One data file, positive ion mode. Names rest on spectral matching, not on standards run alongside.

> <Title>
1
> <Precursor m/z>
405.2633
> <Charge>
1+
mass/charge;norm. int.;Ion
387.2532;1.00;C24H35O4+ loss of H2O
369.2423;0.88;C24H33O3+ loss of 2 H2O
351.2320;0.85;C24H31O2+ loss of 3 H2O
95.0856;0.48;C7H11+
388.2551;0.37;
81.0701;0.36;C6H9+
333.2207;0.30;C24H29O+ loss of H8O4
109.1013;0.30;C8H13+
107.0855;0.29;C8H11+
370.2463;0.28;
121.1012;0.25;
159.1166;0.25;C12H15+
147.1168;0.24;C11H15+
93.0700;0.24;C7H9+
Call: Ion formula C24H37O5+; adduct and structure open. Class: Steroids and steroid derivatives. Estimated probability 1.00. It comes off at 3.5 min.

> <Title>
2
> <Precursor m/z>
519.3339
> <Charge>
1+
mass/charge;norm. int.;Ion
173.1326;1.00;C13H17+
175.1481;0.74;C13H19+
145.1012;0.73;C11H13+
159.1170;0.70;C12H15+
119.0856;0.63;C9H11+
189.1273;0.60;C13H17O+
95.0856;0.53;C7H11+
187.1480;0.50;C14H19+
171.1169;0.45;C13H15+
157.1013;0.45;C12H13+
161.0961;0.44;C11H13O+
131.0855;0.43;C10H11+
185.1325;0.42;C14H17+
133.1013;0.41;
Call: Likely formula C30H46O7 ([M+H]+, ion C30H47O7+). Estimated probability 0.91. It comes off at 3.5 min.

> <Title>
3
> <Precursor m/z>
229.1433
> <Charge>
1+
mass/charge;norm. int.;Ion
147.1168;1.00;C11H15+ loss of CH6O4
229.1434;0.98;C12H21O4+ (precursor)
165.1274;0.48;C11H17O+ loss of CH2O2 + H2O
81.0700;0.26;C6H9+
175.1117;0.22;C12H15O+ loss of 3 H2O
123.1168;0.21;C9H15+
157.1012;0.18;C12H13+ loss of H8O4
105.0699;0.16;C8H9+
119.0855;0.16;C9H11+
148.1201;0.15;
121.1011;0.13;
91.0542;0.11;C7H7+
193.1223;0.08;C12H17O2+ loss of 2 H2O
97.0648;0.07;C6H9O+
Call: C12H20O4, [M+H]+: FA 12:2;O2 or an isomer (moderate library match). Only the carbons, unsaturation and extra oxygens of the chain are known. (fatty acid). It comes off at 3.5 min.

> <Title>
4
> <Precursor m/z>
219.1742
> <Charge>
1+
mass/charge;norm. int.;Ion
219.1745;1.00;C15H23O+ (precursor)
203.1431;0.17;C14H19O+ loss of CH4
204.1468;0.03;
121.1013;0.01;
60.0449;0.01;
133.1010;0.01;
161.1323;0.01;C12H17+ loss of C3H6O
150.1282;0.01;
119.0855;0.01;C9H11+
200.2010;0.01;
95.0855;0.01;C7H11+
175.1481;0.01;
93.0697;0.01;
107.0855;0.01;
Call: Likely formula C15H22O ([M+H]+, ion C15H23O+). Estimated probability 0.91. It comes off at 3.5 min.
Candidates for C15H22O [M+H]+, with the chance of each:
  3,5-Di-tert-butylbenzaldehyde, CC(C)(C)c1cc(C=O)cc(C(C)(C)C)c1: 0.27
  none of these: 0.73

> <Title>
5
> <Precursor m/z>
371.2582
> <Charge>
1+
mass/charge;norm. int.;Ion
371.2586;1.00;C24H35O3+ (precursor)
353.2477;0.78;C24H33O2+ loss of H2O
229.1587;0.52;C16H21O+
261.1848;0.42;C17H25O2+
335.2370;0.40;C24H31O+ loss of 2 H2O
95.0855;0.37;C7H11+
133.1012;0.33;
243.1742;0.33;C17H23O+
123.0804;0.31;C8H11O+
211.1482;0.27;C16H19+
119.0855;0.27;C9H11+
225.1639;0.26;C17H21+
107.0856;0.25;C8H11+
354.2509;0.24;
Call: Ion formula C24H35O3+; adduct and structure open. Class: Steroids and steroid derivatives. Estimated probability 1.00. It comes off at 3.5 min.

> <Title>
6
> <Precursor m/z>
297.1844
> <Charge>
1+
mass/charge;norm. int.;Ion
209.1325;1.00;C16H17+ loss of C4H8O2
251.1794;0.79;C19H23+ loss of CH2O2
297.1845;0.52;C20H25O2+ (precursor)
252.1823;0.19;
210.1358;0.18;
173.1327;0.15;C13H17+
147.1166;0.08;C11H15+
181.1012;0.07;C14H13+
111.0441;0.07;C6H7O2+
237.1274;0.07;C17H17O+ loss of C3H8O
113.0598;0.07;C6H9O2+
167.0860;0.07;C13H11+
95.0856;0.06;C7H11+
81.0701;0.06;C6H9+
Call: Ion formula C20H25O2+; adduct and structure open. Estimated probability 1.00. It comes off at 3.5 min.

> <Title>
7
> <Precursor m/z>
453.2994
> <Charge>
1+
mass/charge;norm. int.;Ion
161.1325;1.00;C12H17+
159.1169;0.44;C12H15+
133.1011;0.43;
119.0855;0.37;C9H11+
145.1012;0.33;C11H13+
173.1325;0.33;C13H17+
161.0963;0.30;C11H13O+
95.0855;0.24;C7H11+
187.1480;0.24;C14H19+
229.1586;0.23;C16H21O+
107.0856;0.23;C8H11+
157.1012;0.22;C12H13+
131.0855;0.20;C10H11+
105.0699;0.19;C8H9+
Call: Ion formula C29H41O4+; adduct and structure open. Estimated probability 0.92. It comes off at 3.6 min.

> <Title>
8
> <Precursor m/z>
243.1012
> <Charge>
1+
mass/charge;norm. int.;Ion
133.0648;1.00;C9H9O+
123.0440;0.96;C7H7O2+
107.0491;0.59;C7H7O+ hydroxybenzyl
105.0699;0.11;C8H9+
134.0680;0.10;
243.1016;0.10;C15H15O3+ (precursor)
124.0474;0.08;
149.0597;0.05;C9H9O2+ (piece *C1COc2cc(O)ccc2C1)
108.0524;0.05;
137.0596;0.03;C8H9O2+
121.0648;0.02;C8H9O+
Call: [M+H]+ of Equol (C15H14O3); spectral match. Oc1ccc(C2COc3cc(O)ccc3C2)cc1. Class: Isoflavonoids. It comes off at 3.6 min.

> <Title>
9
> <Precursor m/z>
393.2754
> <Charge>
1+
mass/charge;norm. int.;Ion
70.0655;1.00;C4H8N+
188.0706;0.66;C11H10NO2+
87.0918;0.45;C4H11N2+
375.2633;0.41;C22H35N2O3+ loss of H2O
357.2537;0.30;C22H33N2O2+ loss of 2 H2O
393.2751;0.21;C22H37N2O4+ (precursor)
120.0809;0.18;C8H10N+
205.0970;0.18;C11H13N2O2+
121.1011;0.14;
88.0758;0.14;C4H10NO+
146.0600;0.13;C9H8NO+
328.2270;0.12;C21H30NO2+ loss of CH7NO2
93.0700;0.12;C7H9+
107.0856;0.12;C8H11+
Call: Ion formula probably C22H37N2O4+. Estimated probability 0.53. It comes off at 3.6 min.

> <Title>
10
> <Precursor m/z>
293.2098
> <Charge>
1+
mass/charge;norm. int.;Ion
275.2002;1.00;C18H27O2+ loss of H2O
81.0701;0.50;C6H9+
293.2078;0.43;C18H29O3+ (precursor)
107.0855;0.40;C8H11+
95.0855;0.37;C7H11+
133.1012;0.37;
93.0699;0.36;C7H9+
232.1219;0.30;
119.0856;0.29;C9H11+
121.1012;0.29;
67.0547;0.28;C5H7+
223.1161;0.27;
79.0544;0.26;C6H7+
149.0962;0.26;C10H13O+
Call: Ion formula C18H29O3+; adduct and structure open. Class: Fatty Acyls. Estimated probability 1.00. It comes off at 3.6 min.

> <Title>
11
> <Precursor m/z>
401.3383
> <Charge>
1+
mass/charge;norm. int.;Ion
401.3379;1.00;C22H45N2O4+ (precursor)
72.0811;0.52;C4H10N+
366.2994;0.21;C22H40NO3+ loss of H2O + NH3
383.3279;0.19;C22H43N2O3+ loss of H2O
95.0856;0.14;C7H11+
348.2896;0.11;C22H38NO2+ loss of 2 H2O + NH3
365.3167;0.10;C22H41N2O2+ loss of 2 H2O
109.1012;0.10;C8H13+
81.0701;0.09;C6H9+
367.3027;0.07;
384.3119;0.07;C22H42NO4+ loss of NH3
121.1012;0.06;
67.0546;0.06;C5H7+
70.0656;0.06;C4H8N+
Call: Likely formula C22H44N2O4 ([M+H]+, ion C22H45N2O4+). Estimated probability 0.95. It comes off at 3.6 min.

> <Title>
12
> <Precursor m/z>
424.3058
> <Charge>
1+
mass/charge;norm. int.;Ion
371.2581;1.00;C24H35O3+ loss of 2 H2O + NH3
353.2476;0.48;C24H33O2+ loss of H9NO3
372.2615;0.24;
335.2368;0.16;C24H31O+ loss of H11NO4
354.2512;0.09;
95.0856;0.06;C7H11+
159.1168;0.06;C12H15+
389.2694;0.06;
145.1012;0.05;C11H13+
107.0856;0.05;C8H11+
157.1012;0.05;C12H13+
81.0700;0.05;C6H9+
211.1482;0.04;C16H19+
133.1011;0.04;
Call: C24H38O5, [M+NH4]+: 3-Dehydrocholic acid or an isomer (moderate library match). CC(CCC(=O)O)C1CCC2C3C(O)CC4CC(=O)CCC4(C)C3CC(O)C12C. Belongs to Steroids and steroid derivatives. It comes off at 3.6 min.

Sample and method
Sample origin: Mus musculus
MS platform: Q Exactive
Preparation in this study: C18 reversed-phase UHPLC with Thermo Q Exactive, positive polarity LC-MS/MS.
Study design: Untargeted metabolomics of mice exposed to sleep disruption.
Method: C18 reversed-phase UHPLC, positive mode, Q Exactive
Treatment: sleep disruption (group not specified)
Strain: C57BL/6N
Title: ONR MouseStudy
Tags: Sleep disruption
Repository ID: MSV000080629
